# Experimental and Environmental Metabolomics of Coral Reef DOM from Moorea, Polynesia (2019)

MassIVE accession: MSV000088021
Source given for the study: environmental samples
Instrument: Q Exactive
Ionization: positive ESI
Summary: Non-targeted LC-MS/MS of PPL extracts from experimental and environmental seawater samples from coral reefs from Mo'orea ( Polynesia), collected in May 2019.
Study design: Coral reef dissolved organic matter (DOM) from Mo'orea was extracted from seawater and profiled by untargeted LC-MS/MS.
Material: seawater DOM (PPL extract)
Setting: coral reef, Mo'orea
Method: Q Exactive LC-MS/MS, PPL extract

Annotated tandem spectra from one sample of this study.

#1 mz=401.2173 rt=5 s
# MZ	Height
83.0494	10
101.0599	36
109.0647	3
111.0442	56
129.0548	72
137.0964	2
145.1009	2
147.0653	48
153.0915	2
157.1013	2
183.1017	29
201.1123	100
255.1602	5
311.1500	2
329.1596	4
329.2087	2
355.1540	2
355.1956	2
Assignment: The ion is C20H33O8+. Class: Carboxylic acids and derivatives. Confidence 1.00.
Assigned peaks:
  83.0494 C5H7O+
  101.0599 C5H9O2+
  111.0442 C6H7O2+
  129.0548 C6H9O3+
  147.0653 C6H11O4+
  183.1017 C10H15O3+
  201.1123 C10H17O4+
  255.1602 C14H23O4+

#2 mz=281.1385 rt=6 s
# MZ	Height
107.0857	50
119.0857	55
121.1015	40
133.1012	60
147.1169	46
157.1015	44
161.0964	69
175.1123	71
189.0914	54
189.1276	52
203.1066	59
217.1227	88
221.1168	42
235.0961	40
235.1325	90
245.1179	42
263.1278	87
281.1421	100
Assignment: Unassigned.

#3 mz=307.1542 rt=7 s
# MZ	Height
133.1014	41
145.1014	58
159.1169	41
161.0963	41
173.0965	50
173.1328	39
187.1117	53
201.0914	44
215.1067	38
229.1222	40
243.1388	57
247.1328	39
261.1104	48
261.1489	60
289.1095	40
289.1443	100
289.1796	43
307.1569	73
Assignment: Unassigned.

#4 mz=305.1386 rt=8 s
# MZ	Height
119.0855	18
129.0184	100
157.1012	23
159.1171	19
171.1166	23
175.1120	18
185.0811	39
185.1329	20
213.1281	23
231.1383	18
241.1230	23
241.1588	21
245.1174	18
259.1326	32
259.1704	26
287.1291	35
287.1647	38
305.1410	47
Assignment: The ion is C17H21O5+. Confidence 0.99.
Assigned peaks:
  119.0855 C9H11+
  129.0184 C5H5O4+
  157.1012 C12H13+
  159.1171 C12H15+
  171.1166 C13H15+
  175.1120 C12H15O+
  185.0811 C9H13O4+
  185.1329 C14H17+
  213.1281 C15H17O+
  231.1383 C15H19O2+
  241.1230 C16H17O2+
  245.1174 C15H17O3+
  259.1326 C16H19O3+
  305.1410 C17H21O5+ precursor

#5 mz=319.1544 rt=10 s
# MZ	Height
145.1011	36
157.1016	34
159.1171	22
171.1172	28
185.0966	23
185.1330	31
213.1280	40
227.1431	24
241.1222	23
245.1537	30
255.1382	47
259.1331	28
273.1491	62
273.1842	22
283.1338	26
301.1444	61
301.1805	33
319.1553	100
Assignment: The ion is C18H23O5+. Confidence 1.00.
Assigned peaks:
  145.1011 C11H13+
  157.1016 C12H13+
  159.1171 C12H15+
  171.1172 C13H15+
  185.0966 C13H13O+
  185.1330 C14H17+
  213.1280 C15H17O+
  227.1431 C16H19O+
  241.1222 C16H17O2+
  245.1537 C16H21O2+
  255.1382 C17H19O2+
  259.1331 C16H19O3+
  273.1491 C17H21O3+
  283.1338 C18H19O3+
  301.1444 C18H21O4+
  319.1553 C18H23O5+ precursor

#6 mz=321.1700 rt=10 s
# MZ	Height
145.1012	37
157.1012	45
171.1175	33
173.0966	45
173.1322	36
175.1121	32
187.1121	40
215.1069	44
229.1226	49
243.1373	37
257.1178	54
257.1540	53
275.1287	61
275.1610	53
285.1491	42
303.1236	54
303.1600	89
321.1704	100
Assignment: The ion is C18H25O5+. Confidence 1.00.
Assigned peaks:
  145.1012 C11H13+
  157.1012 C12H13+
  171.1175 C13H15+
  173.0966 C12H13O+
  173.1322 C13H17+
  175.1121 C12H15O+
  187.1121 C13H15O+
  215.1069 C14H15O2+
  229.1226 C15H17O2+
  243.1373 C16H19O2+
  257.1178 C16H17O3+
  257.1540 C17H21O2+
  275.1287 C16H19O4+
  285.1491 C18H21O3+
  303.1600 C18H23O4+
  321.1704 C18H25O5+ precursor

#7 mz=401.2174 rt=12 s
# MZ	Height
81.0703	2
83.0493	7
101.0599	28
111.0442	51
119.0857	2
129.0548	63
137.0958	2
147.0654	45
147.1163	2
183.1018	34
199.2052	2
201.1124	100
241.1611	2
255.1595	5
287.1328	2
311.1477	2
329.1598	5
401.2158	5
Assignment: The ion is C20H33O8+. Class: Carboxylic acids and derivatives. Confidence 1.00.
Assigned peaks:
  83.0493 C5H7O+
  101.0599 C5H9O2+
  111.0442 C6H7O2+
  129.0548 C6H9O3+
  147.0654 C6H11O4+
  183.1018 C10H15O3+
  201.1124 C10H17O4+
  255.1595 C14H23O4+
  329.1598 C16H25O7+
  401.2158 C20H33O8+ precursor

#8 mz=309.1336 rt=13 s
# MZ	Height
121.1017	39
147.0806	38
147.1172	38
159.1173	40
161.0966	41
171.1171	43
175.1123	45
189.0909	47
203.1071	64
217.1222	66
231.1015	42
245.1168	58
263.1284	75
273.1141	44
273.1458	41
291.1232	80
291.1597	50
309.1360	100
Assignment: No confident match or formula.

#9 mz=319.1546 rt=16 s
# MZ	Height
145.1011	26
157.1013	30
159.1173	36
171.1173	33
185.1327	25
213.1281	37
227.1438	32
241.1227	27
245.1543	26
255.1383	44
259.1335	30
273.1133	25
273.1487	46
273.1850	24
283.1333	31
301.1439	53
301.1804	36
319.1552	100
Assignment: The ion is C18H23O5+. Confidence 1.00.
Assigned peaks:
  145.1011 C11H13+
  157.1013 C12H13+
  159.1173 C12H15+
  171.1173 C13H15+
  185.1327 C14H17+
  213.1281 C15H17O+
  227.1438 C16H19O+
  241.1227 C16H17O2+
  245.1543 C16H21O2+
  255.1383 C17H19O2+
  259.1335 C16H19O3+
  273.1487 C17H21O3+
  283.1333 C18H19O3+
  301.1439 C18H21O4+
  319.1552 C18H23O5+ precursor

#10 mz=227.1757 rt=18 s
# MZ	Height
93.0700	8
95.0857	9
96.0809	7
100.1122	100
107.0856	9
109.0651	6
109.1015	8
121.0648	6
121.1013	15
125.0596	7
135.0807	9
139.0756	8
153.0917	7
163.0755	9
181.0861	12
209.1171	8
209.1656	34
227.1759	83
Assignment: Best ion formula, uncertain: C12H23N2O2+. Confidence 0.84.
Assigned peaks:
  93.0700 C7H9+
  95.0857 C7H11+
  96.0809 C6H10N+
  100.1122 C6H14N+
  107.0856 C8H11+
  109.0651 C7H9O+
  109.1015 C8H13+
  121.0648 C8H9O+
  121.1013 C9H13+
  125.0596 C7H9O2+
  135.0807 C9H11O+
  139.0756 C8H11O2+
  153.0917 C9H13O2+
  209.1656 C12H21N2O+
  227.1759 C12H23N2O2+ precursor

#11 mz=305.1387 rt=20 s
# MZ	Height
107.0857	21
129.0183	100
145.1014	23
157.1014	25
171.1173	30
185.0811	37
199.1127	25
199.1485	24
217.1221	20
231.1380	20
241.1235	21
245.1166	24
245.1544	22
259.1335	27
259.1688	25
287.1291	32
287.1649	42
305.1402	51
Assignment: The ion is C17H21O5+. Confidence 0.99.
Assigned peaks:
  107.0857 C8H11+
  129.0183 C5H5O4+
  145.1014 C11H13+
  157.1014 C12H13+
  171.1173 C13H15+
  185.0811 C9H13O4+
  199.1127 C14H15O+
  199.1485 C15H19+
  217.1221 C14H17O2+
  231.1380 C15H19O2+
  245.1166 C15H17O3+
  259.1335 C16H19O3+
  305.1402 C17H21O5+ precursor

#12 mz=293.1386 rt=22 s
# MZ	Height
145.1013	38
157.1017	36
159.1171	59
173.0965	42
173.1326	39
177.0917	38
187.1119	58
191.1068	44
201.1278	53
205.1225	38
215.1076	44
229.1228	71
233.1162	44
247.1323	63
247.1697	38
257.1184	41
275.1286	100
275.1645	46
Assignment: No annotation.

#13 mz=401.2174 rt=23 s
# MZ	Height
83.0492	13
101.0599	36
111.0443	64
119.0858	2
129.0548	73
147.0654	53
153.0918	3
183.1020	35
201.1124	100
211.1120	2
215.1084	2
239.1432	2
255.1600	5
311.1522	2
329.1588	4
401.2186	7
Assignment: The ion is C20H33O8+. Class: Carboxylic acids and derivatives. Confidence 1.00.
Assigned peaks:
  83.0492 C5H7O+
  101.0599 C5H9O2+
  111.0443 C6H7O2+
  129.0548 C6H9O3+
  147.0654 C6H11O4+
  183.1020 C10H15O3+
  201.1124 C10H17O4+
  255.1600 C14H23O4+
  401.2186 C20H33O8+ precursor

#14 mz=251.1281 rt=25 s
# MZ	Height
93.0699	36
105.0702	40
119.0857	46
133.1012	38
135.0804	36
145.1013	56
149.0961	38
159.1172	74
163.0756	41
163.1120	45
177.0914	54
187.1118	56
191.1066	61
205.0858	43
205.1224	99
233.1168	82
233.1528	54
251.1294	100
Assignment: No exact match. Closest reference: a known compound, CC(C(=O)O)=C1CCC2(C)CCC(=O)C(C)C2C1=O ([M+H]+ 265.1434), shifted by -14.0157 (-CH2). So [M+H]+ of C14H18O4. Treat the relationship as a lead only.
Assigned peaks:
  93.0699 C7H9+
  105.0702 C8H9+
  119.0857 C9H11+
  133.1012 C10H13+
  135.0804 C9H11O+
  145.1013 C11H13+
  149.0961 C10H13O+
  159.1172 C12H15+
  163.0756 C10H11O2+
  163.1120 C11H15O+
  177.0914 C11H13O2+
  187.1118 C13H15O+
  191.1066 C12H15O2+
  205.1224 C13H17O2+
  233.1168 C14H17O3+
  251.1294 C14H19O4+ precursor

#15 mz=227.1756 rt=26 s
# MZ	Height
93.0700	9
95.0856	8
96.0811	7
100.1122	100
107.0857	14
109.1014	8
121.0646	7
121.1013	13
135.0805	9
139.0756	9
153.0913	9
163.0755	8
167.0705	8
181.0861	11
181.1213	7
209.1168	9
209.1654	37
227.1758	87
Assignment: The ion is C12H23N2O2+. Confidence 0.97.
Assigned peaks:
  93.0700 C7H9+
  95.0856 C7H11+
  96.0811 C6H10N+
  100.1122 C6H14N+
  107.0857 C8H11+
  109.1014 C8H13+
  121.0646 C8H9O+
  121.1013 C9H13+
  135.0805 C9H11O+
  139.0756 C8H11O2+
  153.0913 C9H13O2+
  209.1654 C12H21N2O+
  227.1758 C12H23N2O2+ precursor

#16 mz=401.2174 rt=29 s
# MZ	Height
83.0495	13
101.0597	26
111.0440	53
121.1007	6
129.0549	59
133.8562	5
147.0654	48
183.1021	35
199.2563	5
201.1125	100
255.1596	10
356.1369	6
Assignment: The ion is C20H33O8+. Class: Carboxylic acids and derivatives. Confidence 1.00.
Assigned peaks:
  83.0495 C5H7O+
  101.0597 C5H9O2+
  111.0440 C6H7O2+
  121.1007 C9H13+
  129.0549 C6H9O3+
  147.0654 C6H11O4+
  183.1021 C10H15O3+
  201.1125 C10H17O4+
  255.1596 C14H23O4+

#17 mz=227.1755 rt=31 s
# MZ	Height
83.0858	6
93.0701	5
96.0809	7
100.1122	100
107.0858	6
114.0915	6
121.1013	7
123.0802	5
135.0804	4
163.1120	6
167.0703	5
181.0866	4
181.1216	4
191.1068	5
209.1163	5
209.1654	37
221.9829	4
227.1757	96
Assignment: The ion is C12H23N2O2+. Confidence 0.94.
Assigned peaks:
  83.0858 C6H11+
  93.0701 C7H9+
  96.0809 C6H10N+
  100.1122 C6H14N+
  107.0858 C8H11+
  114.0915 C6H12NO+
  121.1013 C9H13+
  123.0802 C8H11O+
  135.0804 C9H11O+
  163.1120 C11H15O+
  181.1216 C11H17O2+
  209.1654 C12H21N2O+
  227.1757 C12H23N2O2+ precursor

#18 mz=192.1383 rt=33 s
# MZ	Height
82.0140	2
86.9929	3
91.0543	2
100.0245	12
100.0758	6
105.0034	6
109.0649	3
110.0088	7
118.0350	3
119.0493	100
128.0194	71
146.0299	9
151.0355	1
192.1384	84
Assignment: The ion is C12H18NO+. Confidence 1.00.
Assigned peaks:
  100.0758 C5H10NO+
  119.0493 C8H7O+
  192.1384 C12H18NO+ precursor

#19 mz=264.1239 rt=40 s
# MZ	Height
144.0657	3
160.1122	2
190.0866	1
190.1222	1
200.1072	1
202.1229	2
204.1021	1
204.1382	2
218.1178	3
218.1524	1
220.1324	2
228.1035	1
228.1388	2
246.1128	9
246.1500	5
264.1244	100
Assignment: The ion is C14H18NO4+. Confidence 1.00.
Assigned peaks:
  144.0657 C6H10NO3+
  160.1122 C11H14N+
  190.0866 C11H12NO2+
  190.1222 C12H16NO+
  200.1072 C13H14NO+
  202.1229 C13H16NO+
  204.1021 C12H14NO2+
  218.1178 C13H16NO2+
  220.1324 C13H18NO2+
  246.1128 C14H16NO3+
  264.1244 C14H18NO4+ precursor

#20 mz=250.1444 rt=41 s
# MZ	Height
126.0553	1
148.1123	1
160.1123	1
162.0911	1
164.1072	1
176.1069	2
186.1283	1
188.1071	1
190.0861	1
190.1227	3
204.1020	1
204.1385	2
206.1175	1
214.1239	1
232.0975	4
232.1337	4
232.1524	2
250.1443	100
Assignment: The ion is C14H20NO3+. Confidence 0.95.
Assigned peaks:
  126.0553 C6H8NO2+
  148.1123 C10H14N+
  160.1123 C11H14N+
  162.0911 C10H12NO+
  164.1072 C10H14NO+
  176.1069 C11H14NO+
  186.1283 C13H16N+
  188.1071 C12H14NO+
  190.0861 C11H12NO2+
  190.1227 C12H16NO+
  204.1020 C12H14NO2+
  204.1385 C13H18NO+
  206.1175 C12H16NO2+
  232.1337 C14H18NO2+
  250.1443 C14H20NO3+ precursor

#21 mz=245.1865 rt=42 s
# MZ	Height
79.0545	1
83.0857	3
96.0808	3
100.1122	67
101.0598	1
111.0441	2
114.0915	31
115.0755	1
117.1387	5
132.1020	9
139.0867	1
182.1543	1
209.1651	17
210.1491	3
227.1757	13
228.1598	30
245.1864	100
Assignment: Likely formula C12H24N2O3 ([M+H]+, ion C12H25N2O3+). Confidence 0.99.
Possible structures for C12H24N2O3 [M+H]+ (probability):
  6-(6-aminohexylamino)-6-oxohexanoic acid, NCCCCCCNC(=O)CCCCC(=O)O (in silico): 0.09
  N-(6-aminohexanoyl)-6-aminohexanoic acid, NCCCCCC(=O)NCCCCCC(=O)O: 0.04
  none of these: 0.87
Assigned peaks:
  83.0857 C6H11+
  96.0808 C6H10N+
  100.1122 C6H14N+
  114.0915 C6H12NO+
  117.1387 C6H17N2+
  132.1020 C6H14NO2+
  209.1651 C12H21N2O+
  210.1491 C12H20NO2+
  227.1757 C12H23N2O2+
  228.1598 C12H22NO3+
  245.1864 C12H25N2O3+ precursor

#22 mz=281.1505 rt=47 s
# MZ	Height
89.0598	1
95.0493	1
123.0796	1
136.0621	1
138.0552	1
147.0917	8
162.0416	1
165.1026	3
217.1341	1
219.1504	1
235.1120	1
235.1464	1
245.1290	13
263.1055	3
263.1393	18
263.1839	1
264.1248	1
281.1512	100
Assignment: The ion is C14H21N2O4+. Confidence 0.99.
Assigned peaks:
  95.0493 C6H7O+
  123.0796 C8H11O+
  138.0552 C7H8NO2+
  147.0917 C9H11N2+
  165.1026 C9H13N2O+
  217.1341 C13H17N2O+
  245.1290 C14H17N2O2+
  263.1393 C14H19N2O3+
  281.1512 C14H21N2O4+ precursor

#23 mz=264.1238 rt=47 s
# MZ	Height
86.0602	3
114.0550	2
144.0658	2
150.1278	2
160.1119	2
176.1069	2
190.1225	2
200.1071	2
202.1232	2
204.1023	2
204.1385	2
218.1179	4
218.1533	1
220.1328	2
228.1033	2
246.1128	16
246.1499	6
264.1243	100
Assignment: The ion is C14H18NO4+. Confidence 1.00.
Assigned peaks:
  86.0602 C4H8NO+
  114.0550 C5H8NO2+
  144.0658 C6H10NO3+
  150.1278 C10H16N+
  160.1119 C11H14N+
  176.1069 C11H14NO+
  190.1225 C12H16NO+
  200.1071 C13H14NO+
  202.1232 C13H16NO+
  204.1023 C12H14NO2+
  218.1179 C13H16NO2+
  220.1328 C13H18NO2+
  246.1128 C14H16NO3+
  264.1243 C14H18NO4+ precursor

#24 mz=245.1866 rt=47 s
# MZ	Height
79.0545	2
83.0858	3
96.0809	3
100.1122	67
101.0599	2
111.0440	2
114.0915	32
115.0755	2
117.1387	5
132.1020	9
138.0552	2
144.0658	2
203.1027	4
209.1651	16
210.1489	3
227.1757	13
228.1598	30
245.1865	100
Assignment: Likely formula C12H24N2O3 ([M+H]+, ion C12H25N2O3+). Confidence 0.98.
Possible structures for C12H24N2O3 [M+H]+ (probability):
  6-(6-aminohexylamino)-6-oxohexanoic acid, NCCCCCCNC(=O)CCCCC(=O)O (in silico): 0.09
  N-(6-aminohexanoyl)-6-aminohexanoic acid, NCCCCCC(=O)NCCCCCC(=O)O: 0.04
  none of these: 0.87
Assigned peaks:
  83.0858 C6H11+
  96.0809 C6H10N+
  100.1122 C6H14N+
  114.0915 C6H12NO+
  117.1387 C6H17N2+
  132.1020 C6H14NO2+
  209.1651 C12H21N2O+
  210.1489 C12H20NO2+
  227.1757 C12H23N2O2+
  228.1598 C12H22NO3+
  245.1865 C12H25N2O3+ precursor

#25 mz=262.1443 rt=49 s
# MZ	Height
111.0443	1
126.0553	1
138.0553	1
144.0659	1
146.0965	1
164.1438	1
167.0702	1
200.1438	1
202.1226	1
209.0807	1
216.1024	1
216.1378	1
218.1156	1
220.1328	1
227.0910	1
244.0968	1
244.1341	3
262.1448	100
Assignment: The ion is C15H20NO3+. Confidence 0.98.
Possible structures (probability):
  O=C1C=C2C(CCN3C(=O)CC4CCCCC243)CO1 as [M+H]+: 0.15
  O=C1C=C2CCN3C(=O)CC4CCCCC43C2CO1 as [M+H]+: 0.04
  O=C1CC2C(CO)(CCN3C(=O)CC4CCCCC423)O1 as [M+H-H2O]+: 0.04
  none of these: 0.77
Assigned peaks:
  111.0443 C6H7O2+
  126.0553 C6H8NO2+
  138.0553 C7H8NO2+
  144.0659 C6H10NO3+
  146.0965 C10H12N+
  164.1438 C11H18N+
  167.0702 C9H11O3+
  200.1438 C14H18N+
  202.1226 C13H16NO+
  216.1024 C13H14NO2+
  216.1378 C14H18NO+
  220.1328 C13H18NO2+
  244.1341 C15H18NO2+
  262.1448 C15H20NO3+ precursor

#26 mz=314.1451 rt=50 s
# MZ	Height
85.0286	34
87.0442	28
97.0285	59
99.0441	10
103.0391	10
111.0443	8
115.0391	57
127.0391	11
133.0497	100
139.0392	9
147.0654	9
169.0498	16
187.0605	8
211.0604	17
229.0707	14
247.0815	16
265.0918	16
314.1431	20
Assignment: Likely formula C11H20O9 ([M+NH4]+, ion C11H24NO9+). Class: Organooxygen compounds. Confidence 0.98.
Assigned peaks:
  85.0286 C4H5O2+
  87.0442 C4H7O2+
  97.0285 C5H5O2+
  99.0441 C5H7O2+
  103.0391 C4H7O3+
  111.0443 C6H7O2+
  115.0391 C5H7O3+
  127.0391 C6H7O3+
  133.0497 C5H9O4+
  139.0392 C7H7O3+
  147.0654 C6H11O4+
  169.0498 C8H9O4+
  187.0605 C8H11O5+
  211.0604 C10H11O5+
  229.0707 C10H13O6+
  247.0815 C10H15O7+
  265.0918 C10H17O8+
  314.1431 C11H24NO9+ precursor

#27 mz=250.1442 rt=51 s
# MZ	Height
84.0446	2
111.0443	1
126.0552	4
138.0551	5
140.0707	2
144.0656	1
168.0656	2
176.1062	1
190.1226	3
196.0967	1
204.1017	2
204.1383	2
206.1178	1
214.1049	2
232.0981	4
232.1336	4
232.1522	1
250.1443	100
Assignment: The ion is C14H20NO3+. Confidence 0.99.
Assigned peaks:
  84.0446 C4H6NO+
  111.0443 C6H7O2+
  126.0552 C6H8NO2+
  138.0551 C7H8NO2+
  140.0707 C7H10NO2+
  144.0656 C6H10NO3+
  168.0656 C8H10NO3+
  176.1062 C11H14NO+
  190.1226 C12H16NO+
  196.0967 C10H14NO3+
  204.1017 C12H14NO2+
  204.1383 C13H18NO+
  206.1178 C12H16NO2+
  232.1336 C14H18NO2+
  250.1443 C14H20NO3+ precursor

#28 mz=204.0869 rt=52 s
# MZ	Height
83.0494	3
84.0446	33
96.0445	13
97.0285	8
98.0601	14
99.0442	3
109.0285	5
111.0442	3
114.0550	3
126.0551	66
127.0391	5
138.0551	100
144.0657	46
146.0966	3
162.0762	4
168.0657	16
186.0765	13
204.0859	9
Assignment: Level 2: N-acetylglucosamine | C8H15NO6 | [M+H-H2O]+ | OC1C(O)C(CO)OC(O)C1N=C(C)O Ambiguous: N-Acetyl-D-Mannosamine (CC(=O)NC(C=O)C(O)C(O)C(O)CO) fits too. Compound class: Organic oxygen compounds / Organooxygen compounds.
Assigned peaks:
  84.0446 C4H6NO+
  96.0445 C5H6NO+
  97.0285 C5H5O2+
  98.0601 C5H8NO+
  99.0442 C5H7O2+
  109.0285 C6H5O2+
  114.0550 C5H8NO2+
  126.0551 C6H8NO2+
  127.0391 C6H7O3+
  138.0551 C7H8NO2+
  144.0657 C6H10NO3+
  162.0762 C6H12NO4+
  168.0657 C8H10NO3+
  186.0765 C8H12NO4+
  204.0859 C8H14NO5+ precursor

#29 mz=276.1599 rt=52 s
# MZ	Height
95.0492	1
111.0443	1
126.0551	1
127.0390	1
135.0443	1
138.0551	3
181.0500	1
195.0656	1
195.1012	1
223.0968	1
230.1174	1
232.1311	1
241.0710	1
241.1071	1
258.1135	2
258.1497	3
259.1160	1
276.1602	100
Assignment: The ion is C16H22NO3+. Confidence 0.91.
Assigned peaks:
  95.0492 C6H7O+
  111.0443 C6H7O2+
  126.0551 C6H8NO2+
  127.0390 C6H7O3+
  135.0443 C8H7O2+
  138.0551 C7H8NO2+
  195.1012 C11H15O3+
  230.1174 C14H16NO2+
  258.1497 C16H20NO2+
  276.1602 C16H22NO3+ precursor
